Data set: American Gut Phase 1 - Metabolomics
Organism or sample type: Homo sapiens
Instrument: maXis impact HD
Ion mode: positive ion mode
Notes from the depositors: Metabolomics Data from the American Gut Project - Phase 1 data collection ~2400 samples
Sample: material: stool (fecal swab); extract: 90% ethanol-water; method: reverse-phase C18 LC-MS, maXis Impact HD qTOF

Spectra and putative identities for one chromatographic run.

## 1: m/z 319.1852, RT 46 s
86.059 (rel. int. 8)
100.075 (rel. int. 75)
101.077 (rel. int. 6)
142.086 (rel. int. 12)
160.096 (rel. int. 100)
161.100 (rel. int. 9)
Ion formula C14H27N2O6+; adduct and structure open. (p = 0.99).
Fragment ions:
  m/z 86.059 C4H8NO+
  m/z 100.075 C5H10NO+
  m/z 142.086 C7H12NO2+
  m/z 160.096 C7H14NO3+

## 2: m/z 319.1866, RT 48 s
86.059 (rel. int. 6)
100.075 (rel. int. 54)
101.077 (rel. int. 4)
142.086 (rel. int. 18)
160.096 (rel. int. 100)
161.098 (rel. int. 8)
Ion formula C14H27N2O6+; adduct and structure open. (p = 0.99).
Fragment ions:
  m/z 86.059 C4H8NO+
  m/z 100.075 C5H10NO+
  m/z 142.086 C7H12NO2+
  m/z 160.096 C7H14NO3+

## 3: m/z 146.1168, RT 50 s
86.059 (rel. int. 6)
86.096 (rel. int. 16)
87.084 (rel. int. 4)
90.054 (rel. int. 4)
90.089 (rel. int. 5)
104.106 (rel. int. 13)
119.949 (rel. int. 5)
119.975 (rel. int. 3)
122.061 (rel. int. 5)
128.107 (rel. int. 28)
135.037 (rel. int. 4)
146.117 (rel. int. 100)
Ion formula C7H16NO2+; adduct and structure open. (p = 0.91).
Fragment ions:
  m/z 86.059 C4H8NO+ loss of C3H8O
  m/z 86.096 C5H12N+ loss of C2H4O2
  m/z 90.054 C3H8NO2+ loss of C4H8
  m/z 104.106 C5H14NO+ loss of C2H2O
  m/z 128.107 C7H14NO+ loss of H2O
  m/z 146.117 C7H16NO2+ (precursor)

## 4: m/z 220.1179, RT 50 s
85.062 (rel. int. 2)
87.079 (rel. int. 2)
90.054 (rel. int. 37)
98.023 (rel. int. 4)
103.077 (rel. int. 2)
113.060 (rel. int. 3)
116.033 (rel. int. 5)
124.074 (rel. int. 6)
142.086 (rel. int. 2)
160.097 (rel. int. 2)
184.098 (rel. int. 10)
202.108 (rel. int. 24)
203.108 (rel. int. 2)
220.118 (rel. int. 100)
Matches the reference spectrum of pantothenic acid. Formula C9H17NO5, ion [M+H]+, structure C(C)(C)(CO)C(O)C(=O)NCCC(=O)O.
Fragment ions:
  m/z 90.054 C3H8NO2+
  m/z 98.023 C4H4NO2+
  m/z 113.060 C6H9O2+
  m/z 116.033 C4H6NO3+ from *C(=O)NCCC(=O)O
  m/z 142.086 C7H12NO2+ loss of C2H6O3
  m/z 160.097 C7H14NO3+ from *CNC(=O)C(O)C(C)(C)CO
  m/z 220.118 C9H18NO5+ (precursor)

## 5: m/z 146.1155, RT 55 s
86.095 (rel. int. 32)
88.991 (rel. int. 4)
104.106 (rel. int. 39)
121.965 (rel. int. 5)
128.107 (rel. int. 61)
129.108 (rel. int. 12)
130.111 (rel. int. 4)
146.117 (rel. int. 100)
Ion formula C7H16NO2+; adduct and structure open. (p = 0.91).
Fragment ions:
  m/z 86.095 C5H12N+ loss of C2H4O2
  m/z 104.106 C5H14NO+ loss of C2H2O
  m/z 128.107 C7H14NO+ loss of H2O
  m/z 146.117 C7H16NO2+ (precursor)

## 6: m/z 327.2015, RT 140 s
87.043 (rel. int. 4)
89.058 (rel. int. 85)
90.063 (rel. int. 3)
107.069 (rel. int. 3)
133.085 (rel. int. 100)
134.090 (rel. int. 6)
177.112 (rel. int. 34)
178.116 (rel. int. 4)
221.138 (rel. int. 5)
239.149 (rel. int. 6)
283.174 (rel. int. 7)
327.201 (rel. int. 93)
C14H30O8, seen as [M+H]+; assigned to heptaethylene glycol, OCCOCCOCCOCCOCCOCCOCCO. (p = 0.96).
Fragment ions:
  m/z 87.043 C4H7O2+
  m/z 89.058 C4H9O2+ from *CCOCCO
  m/z 133.085 C6H13O3+ from *CCOCCOCCO
  m/z 177.112 C8H17O4+ from *CCOCCOCCOCCO
  m/z 221.138 C10H21O5+ from *CCOCCOCCOCCOCCO
  m/z 239.149 C10H23O6+ from *OCCOCCOCCOCCOCCO
  m/z 283.174 C12H27O7+ loss of C2H4O
  m/z 327.201 C14H31O8+ (precursor)
Ranked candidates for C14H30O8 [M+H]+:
  heptaethylene glycol, OCCOCCOCCOCCOCCOCCOCCO, p=0.96
  none of these, p=0.04

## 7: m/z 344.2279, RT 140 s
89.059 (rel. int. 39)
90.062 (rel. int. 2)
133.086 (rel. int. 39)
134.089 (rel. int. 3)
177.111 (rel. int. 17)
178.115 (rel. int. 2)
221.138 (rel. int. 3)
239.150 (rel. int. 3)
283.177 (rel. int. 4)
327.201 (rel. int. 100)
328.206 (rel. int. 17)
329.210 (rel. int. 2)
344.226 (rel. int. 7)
C14H30O8, seen as [M+NH4]+; assigned to heptaethylene glycol, OCCOCCOCCOCCOCCOCCOCCO. Class: Organooxygen compounds. (p = 0.97).
Fragment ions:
  m/z 89.059 C4H9O2+ from *CCOCCO
  m/z 133.086 C6H13O3+ from *CCOCCOCCO
  m/z 177.111 C8H17O4+ from *CCOCCOCCOCCO
  m/z 327.201 C14H31O8+ loss of NH3
  m/z 344.226 C14H34NO8+ (precursor)
Ranked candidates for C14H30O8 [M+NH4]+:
  heptaethylene glycol, OCCOCCOCCOCCOCCOCCOCCO, p=0.97
  none of these, p=0.03

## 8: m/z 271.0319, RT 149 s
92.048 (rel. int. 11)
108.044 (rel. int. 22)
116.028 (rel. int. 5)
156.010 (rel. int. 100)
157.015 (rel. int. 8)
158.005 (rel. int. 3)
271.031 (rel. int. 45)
Neutral formula C9H10N4O2S2 ([M+H]+); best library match sulfamethizole, SMILES Cc1nnc(NS(=O)(=O)c2ccc(N)cc2)s1.
Fragment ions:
  m/z 108.044 C6H6NO+
  m/z 156.010 C6H6NO2S+ from *S(=O)(=O)c1ccc(N)cc1
  m/z 271.031 C9H11N4O2S2+ (precursor)
